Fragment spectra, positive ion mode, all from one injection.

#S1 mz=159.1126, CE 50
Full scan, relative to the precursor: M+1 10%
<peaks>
1. 42.0337 / 9 C2H4N+
2. 43.0178 / 3
3. 44.0494 / 18 C2H6N+
4. 55.0541 / 26 C4H7+
5. 57.0698 / 20 C4H9+
6. 60.0443 / 52 C2H6NO+ (loss of C5H9NO)
7. 68.0493 / 5 C4H6N+ (loss of C3H9NO2)
8. 69.0698 / 4
9. 70.0286 / 13 C3H4NO+ (loss of C4H11NO)
10. 70.0650 / 4
11. 71.0728 / 6
12. 72.0807 / 100 C4H10N+ (loss of C3H5NO2)
13. 79.0540 / 6 C6H7+ (loss of CH8N2O2)
14. 81.0573 / 5
15. 86.0963 / 55 C5H12N+ (loss of C2H3NO2)
16. 87.0552 / 51 C3H7N2O+ (loss of C4H8O)
17. 94.0650 / 25 C6H8N+ (loss of CH7NO2)
18. 96.0806 / 29 C6H10N+ (loss of CH5NO2)
19. 98.0965 / 5 C6H12N+ (loss of CH3NO2)
20. 114.0912 / 92 C6H12NO+ (loss of CH3NO)
21. 159.1126 / 12 C7H15N2O2+ precursor
</peaks>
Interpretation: The ion is C7H15N2O2+. Likely class: Carboxylic acids and derivatives. RT = 326 s

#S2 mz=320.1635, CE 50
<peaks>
1. 55.0541 / 8 C4H7+
2. 56.0494 / 33 C3H6N+
3. 60.0443 / 31 C2H6NO+
4. 61.0105 / 36 C2H5S+
5. 70.0651 / 6 C4H8N+
6. 71.0855 / 10 C5H11+
7. 72.0807 / 81 C4H10N+
8. 73.0841 / 24
9. 84.0807 / 15 C5H10N+
10. 86.0963 / 100 C5H12N+
11. 87.0552 / 17 C3H7N2O+
12. 89.0419 / 7 C4H9S+
13. 104.0526 / 33 C4H10NS+
14. 110.0965 / 8 C7H12N+
15. 115.0949 / 9
16. 124.1125 / 10 C8H14N+
17. 159.1126 / 43 C7H15N2O2+
18. 160.1163 / 27
19. 161.1180 / 26 C8H17O3+
20. 172.1155 / 39 C9H18NS+
21. 173.1285 / 11 C8H17N2O2+
22. 174.1313 / 9 C9H20NS+
23. 189.1250 / 9
24. 217.1368 / 29 C10H21N2OS+
</peaks>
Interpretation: C13H26N3O4S+; most likely C13H25N3O4S as [M+H]+. No structure assigned. Likely class: Carboxylic acids and derivatives. RT = 326 s.
Structure candidates for C13H25N3O4S [M+H]+, most likely first: Met-Ile-Gly, CCC(C)C(NC(=O)C(N)CCSC)C(=O)NCC(=O)O 0.16; other 0.84

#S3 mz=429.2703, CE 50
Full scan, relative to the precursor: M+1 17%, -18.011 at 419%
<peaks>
1. 55.0542 / 5 C4H7+
2. 58.0651 / 9 C3H8N+
3. 70.0650 / 100 C4H8N+
4. 72.0807 / 20 C4H10N+
5. 84.0806 / 25 C5H10N+
6. 86.0963 / 24 C5H12N+
7. 98.0605 / 3
8. 98.0956 / 3
9. 110.0965 / 13 C7H12N+
10. 127.1229 / 11 C7H15N2+
11. 155.1178 / 21 C8H15N2O+
12. 169.1348 / 4
13. 183.1487 / 21 C10H19N2O+
14. 197.1291 / 7 C10H17N2O2+
15. 211.1445 / 6 C11H19N2O2+
</peaks>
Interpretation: C20H37N4O6+; most likely C20H36N4O6 as [M+H]+. No structure assigned. Likely class: Polypeptides. RT = 326 s

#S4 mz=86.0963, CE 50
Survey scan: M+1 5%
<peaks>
1. 41.0385 / 22 C3H5+ (loss of C2H7N)
2. 43.0541 / 3 C3H7+ (loss of C2H5N)
3. 44.0494 / 80 C2H6N+ (loss of C3H6)
4. 57.0571 / 12
5. 58.0650 / 5 C3H8N+ (loss of C2H4)
6. 69.0697 / 60 C5H9+ (loss of NH3)
7. 86.0963 / 100 C5H12N+ precursor
</peaks>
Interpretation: The ion is C5H12N+. May be an in-source fragment. RT = 326 s

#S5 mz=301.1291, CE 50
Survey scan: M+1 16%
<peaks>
1. 81.0446 / 4
2. 82.0524 / 16
3. 83.0602 / 12 C4H7N2+
4. 91.0540 / 5 C7H7+
5. 93.0447 / 5 C5H5N2+
6. 107.0490 / 6 C7H7O+
7. 110.0711 / 100 C5H8N3+
8. 119.0488 / 4 C8H7O+
9. 136.0755 / 22 C8H10NO+
10. 146.0598 / 3
11. 166.0609 / 9 C7H8N3O2+
12. 228.1129 / 20 C13H14N3O+ (loss of C2H3NO2)
13. 273.1341 / 9 C14H17N4O2+ (loss of CO)
14. 284.1015 / 5
15. 301.1292 / 29 C15H17N4O3+ precursor
</peaks>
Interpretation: C15H17N4O3+; most likely C15H16N4O3 as [M+H]+. No structure assigned. Likely class: Carboxylic acids and derivatives. RT = 326 s.
Structure candidates, most likely first: O=C1NC(Cc2cnc[nH]2)C(=O)NC1Cc1ccc(O)cc1 as [M+H]+ (in silico) 0.19; YH dipeptide, NC(Cc1ccc(O)cc1)C(=O)NC(Cc1cnc[nH]1)C(=O)O as [M+H-H2O]+ 0.05; other 0.76

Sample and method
Species: Escherichia coli
Acquired on: Thermo Orbitrap Exploris 240
Time: 4 h
Treatment: untreated growth control
Material: culture supernatant
Strain: clinical isolate
Study: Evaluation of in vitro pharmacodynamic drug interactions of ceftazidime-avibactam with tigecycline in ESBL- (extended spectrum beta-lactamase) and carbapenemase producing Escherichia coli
